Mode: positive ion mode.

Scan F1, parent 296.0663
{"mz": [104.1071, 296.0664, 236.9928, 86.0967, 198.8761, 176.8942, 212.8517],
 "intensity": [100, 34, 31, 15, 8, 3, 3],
 "ion": ["C5H14NO+ choline", "precursor", "C5H11KO6P+ (piece *CCOP(=O)([O-])OCC(O)CO)", "C5H12N+", "", "", ""]}
ID: Best structure, with high confidence: Glycero-3-phosphocholine, C[N+](C)(C)CCOP(=O)([O-])OCC(O)CO (C8H20NO6P, [M+K]+). Class: Glycerophospholipids. Confidence 0.91. RT 0.3 min.
Structure candidates for C8H20NO6P [M+K]+, most likely first: Glycero-3-phosphocholine, C[N+](C)(C)CCOP(=O)([O-])OCC(O)CO, p=0.91 | something else, p=0.09

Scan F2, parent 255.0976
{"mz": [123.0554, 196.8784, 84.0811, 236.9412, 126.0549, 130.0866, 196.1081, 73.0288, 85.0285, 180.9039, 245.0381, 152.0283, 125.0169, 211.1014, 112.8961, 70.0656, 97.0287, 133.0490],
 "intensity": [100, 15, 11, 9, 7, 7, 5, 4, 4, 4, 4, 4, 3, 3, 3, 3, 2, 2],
 "ion": ["C6H7N2O+", "", "C5H10N+", "", "C6H8NO2+", "C6H12NO2+", "", "C3H5O2+", "", "", "", "", "", "", "", "", "", ""]}
ID: Ion formula C11H15N2O5+; adduct and structure open. Confidence 0.99. RT 0.3 min.

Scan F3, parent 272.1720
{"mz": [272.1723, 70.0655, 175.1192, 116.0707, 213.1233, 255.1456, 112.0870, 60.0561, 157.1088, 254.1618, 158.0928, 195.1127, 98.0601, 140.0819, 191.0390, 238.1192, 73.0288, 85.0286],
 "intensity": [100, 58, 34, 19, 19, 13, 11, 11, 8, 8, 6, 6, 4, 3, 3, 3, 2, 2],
 "ion": ["precursor", "C4H8N+", "C6H15N4O2+", "C5H10NO2+", "C10H17N2O3+", "C11H19N4O3+", "C5H10N3+", "", "C6H13N4O+", "C11H20N5O2+", "C6H12N3O2+", "C10H15N2O2+", "C5H8NO+", "C6H10N3O+", "", "", "", ""]}
ID: C11H21N5O3, [M+H]+: Prolylarginine or an isomer (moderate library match). C1CNC(C(=O)NC(CCCNC(=N)N)C(=O)O)C1. (Organic acids and derivatives / Carboxylic acids and derivatives). RT 0.3 min.

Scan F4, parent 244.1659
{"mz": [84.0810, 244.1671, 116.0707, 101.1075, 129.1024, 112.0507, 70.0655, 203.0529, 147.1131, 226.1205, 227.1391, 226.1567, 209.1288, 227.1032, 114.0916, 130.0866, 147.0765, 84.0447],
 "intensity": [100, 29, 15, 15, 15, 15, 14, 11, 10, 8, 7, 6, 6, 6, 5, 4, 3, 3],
 "ion": ["C5H10N+", "precursor", "C5H10NO2+", "C5H13N2+", "C6H13N2O+", "C4H6N3O+", "C4H8N+", "", "C6H15N2O2+", "", "C11H19N2O3+", "", "C11H17N2O2+", "", "", "C6H12NO2+", "", "C4H6NO+"]}
ID: Formula C11H21N3O3, ion [M+H]+. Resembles Lysylproline (C(N)CCCC(N)C(=O)N1CCCC1C(=O)O) but not peak for peak; possibly an isomer. (Organic acids and derivatives / Carboxylic acids and derivatives). RT 0.3 min.

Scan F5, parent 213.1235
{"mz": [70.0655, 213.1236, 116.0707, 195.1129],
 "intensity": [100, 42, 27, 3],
 "ion": ["C4H8N+", "precursor", "C5H10NO2+", ""]}
ID: Ion formula C10H17N2O3+; adduct and structure open. Class: Carboxylic acids and derivatives. Confidence 1.00. RT 0.4 min.

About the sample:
Organism or sample type: Homo sapiens
Mass spectrometer: Q Exactive
Treatment: bacteriophage therapy with antibiotics
Clinical group: Staphylococcus aureus device infection
Method: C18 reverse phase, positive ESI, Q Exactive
Time: day 19
Extract: methanol-water (4:1)
Material: saliva swab
Study: Bacteriophage
Keywords: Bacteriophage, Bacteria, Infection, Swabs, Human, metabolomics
